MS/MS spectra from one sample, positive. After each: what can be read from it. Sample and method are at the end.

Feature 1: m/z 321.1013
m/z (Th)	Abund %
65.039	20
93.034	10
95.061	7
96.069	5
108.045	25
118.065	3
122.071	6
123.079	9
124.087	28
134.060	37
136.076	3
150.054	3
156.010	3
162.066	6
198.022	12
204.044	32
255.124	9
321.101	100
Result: Neutral formula C14H16N4O3S ([M+H]+); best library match N4-Acetylsulfamethazine, SMILES c1cc(NC(C)=O)ccc1S(=O)(=O)Nc1nc(C)cc(C)n1. RT = 2.9 min.
Peak assignments: 65.039: C5H5+; 93.034: C6H5O+; 95.061: C5H7N2+; 108.045: C6H6NO+; 118.065: C8H8N+; 122.071: C6H8N3+ from *Nc1nc(C)cc(C)n1; 123.079: C6H9N3+•; 124.087: C6H10N3+ from *Nc1nc(C)cc(C)n1; 134.060: C8H8NO+ from *c1ccc(NC(C)=O)cc1; 136.076: C8H10NO+ from *c1ccc(NC(C)=O)cc1; 162.066: C8H8N3O+ (loss of C6H9NO2S); 198.022: C8H8NO3S+ from *S(=O)(=O)c1ccc(NC(C)=O)cc1; 204.044: C6H10N3O3S+ (loss of C8H7N); 255.124: C14H15N4O+ (loss of H2O2S); 321.101: C14H17N4O3S+ (precursor)

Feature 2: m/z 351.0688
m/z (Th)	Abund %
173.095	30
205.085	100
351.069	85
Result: No confident match or formula. RT = 2.9 min

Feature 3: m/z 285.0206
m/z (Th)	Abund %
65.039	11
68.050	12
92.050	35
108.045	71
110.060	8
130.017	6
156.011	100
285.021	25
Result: C10H9ClN4O2S, seen as [M+H]+. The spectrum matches Sulfachloropyridazine, Nc1ccc(S(=O)(=O)Nc2ccc(Cl)nn2)cc1 (MSI level 2). Belongs to Benzene and substituted derivatives. RT = 3.0 min.
Peak assignments: 65.039: C5H5+; 68.050: C4H6N+; 92.050: C6H6N+ from *c1ccc(N)cc1; 108.045: C6H6NO+ (loss of C4H4ClN3OS); 110.060: C6H8NO+ (loss of C4H2ClN3OS); 130.017: C4H5ClN3+ from *Nc1ccc(Cl)nn1; 156.011: C6H6NO2S+ from *S(=O)(=O)c1ccc(N)cc1; 285.021: C10H10ClN4O2S+ (precursor)

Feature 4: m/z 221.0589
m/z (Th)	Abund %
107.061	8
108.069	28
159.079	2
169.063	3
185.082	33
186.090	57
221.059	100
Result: C10H10ClN4+; most likely C10H9ClN4 as [M+H]+. No structure assigned. (p = 0.98). RT = 3.0 min.
Peak assignments: 107.061: C6H7N2+ (loss of C4H3ClN2); 108.069: C6H8N2+•; 185.082: C10H9N4+ (loss of HCl); 186.090: C10H10N4+•; 221.059: C10H10ClN4+ (precursor)
Ranked candidates for C10H9ClN4 [M+H]+: 4-N-(6-chloropyridazin-3-yl)benzene-1,4-diamine, Nc1ccc(Nc2ccc(Cl)nn2)cc1, p=29%; 4-N-(5-chloropyrimidin-2-yl)benzene-1,4-diamine, Nc1ccc(Nc2ncc(Cl)cn2)cc1, p=4%; Nc1ccc(Nc2nccc(Cl)n2)cc1 (in silico), p=3%; not listed, p=64%

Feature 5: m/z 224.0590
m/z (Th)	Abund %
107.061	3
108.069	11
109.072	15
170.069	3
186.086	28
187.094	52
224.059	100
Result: No confident match or formula. RT = 3.0 min

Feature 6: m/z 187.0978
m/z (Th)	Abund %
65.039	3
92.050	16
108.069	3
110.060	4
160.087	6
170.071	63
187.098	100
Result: Composition C10H11N4+; not identified further. (p = 0.99). RT = 3.0 min.
Peak assignments: 65.039: C5H5+ (loss of C5H6N4); 92.050: C6H6N+ (loss of C4H5N3); 160.087: C9H10N3+ (loss of HCN); 170.071: C10H8N3+ (loss of NH3); 187.098: C10H11N4+ (precursor)

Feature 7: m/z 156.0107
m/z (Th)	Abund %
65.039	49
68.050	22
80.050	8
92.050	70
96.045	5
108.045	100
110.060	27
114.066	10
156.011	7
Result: [M+H-H2O]+ of C6H7NO3S: Sulfanilic acid, Nc1ccc(S(=O)(=O)O)cc1. Class: Benzene and substituted derivatives. (p = 0.99). RT = 3.0 min.
Peak assignments: 65.039: C5H5+ (loss of CHNO2S); 68.050: C4H6N+ (loss of C2O2S); 80.050: C5H6N+ (loss of CO2S); 92.050: C6H6N+ from *c1ccc(N)cc1; 96.045: C5H6NO+ (loss of COS); 108.045: C6H6NO+ (loss of OS); 156.011: C6H6NO2S+ (precursor)
Ranked candidates for C6H7NO3S [M+H-H2O]+: Sulfanilic acid, Nc1ccc(S(=O)(=O)O)cc1, p=99%; not listed, p=1%

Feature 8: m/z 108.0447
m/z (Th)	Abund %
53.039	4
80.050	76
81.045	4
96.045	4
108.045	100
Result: Composition C6H6NO+; not identified further. (p = 1.00). RT = 3.1 min.
Peak assignments: 53.039: C4H5+ (loss of C2HNO); 80.050: C5H6N+ (loss of CO); 108.045: C6H6NO+ (precursor)

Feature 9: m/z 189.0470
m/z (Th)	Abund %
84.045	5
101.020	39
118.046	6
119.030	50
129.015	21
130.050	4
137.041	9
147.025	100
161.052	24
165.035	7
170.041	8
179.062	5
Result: Not annotated. RT = 3.1 min

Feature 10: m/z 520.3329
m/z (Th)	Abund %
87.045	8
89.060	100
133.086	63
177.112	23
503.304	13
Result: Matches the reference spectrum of undecaethylene glycol. Formula C22H46O12, ion [M+NH4]+, structure OCCOCCOCCOCCOCCOCCOCCOCCOCCOCCOCCO. Compound class: Organic oxygen compounds / Organooxygen compounds. RT = 3.1 min.
Peak assignments: 87.045: C4H7O2+; 89.060: C4H9O2+ from *CCOCCO; 133.086: C6H13O3+ from *CCOCCOCCO; 177.112: C8H17O4+ from *CCOCCOCCOCCO; 503.304: C22H47O12+ (loss of NH3)

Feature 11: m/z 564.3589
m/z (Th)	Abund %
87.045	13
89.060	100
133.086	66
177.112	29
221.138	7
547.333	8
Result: [M+NH4]+ of dodecaethylene glycol (C24H50O13); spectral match. OCCOCCOCCOCCOCCOCCOCCOCCOCCOCCOCCOCCO. Compound class: Organic oxygen compounds > Organooxygen compounds. RT = 3.2 min.
Peak assignments: 87.045: C4H7O2+; 89.060: C4H9O2+ from *CCOCCO; 133.086: C6H13O3+ from *CCOCCOCCO; 177.112: C8H17O4+ from *CCOCCOCCOCCO; 221.138: C10H21O5+ from *CCOCCOCCOCCOCCO; 547.333: C24H51O13+ (loss of NH3)

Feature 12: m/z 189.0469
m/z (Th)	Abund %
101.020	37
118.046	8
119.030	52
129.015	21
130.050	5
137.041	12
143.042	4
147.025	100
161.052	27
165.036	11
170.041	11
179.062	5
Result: No confident match or formula. RT = 3.3 min

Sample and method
Mass spectrometer: Q Exactive Plus
Study design: Swab extracts in 50% ethanol were compared with standards, blanks and pooled QC runs.
Method: positive mode, Q Exactive Plus
Run type: standard
Material: carnitine standard
Study: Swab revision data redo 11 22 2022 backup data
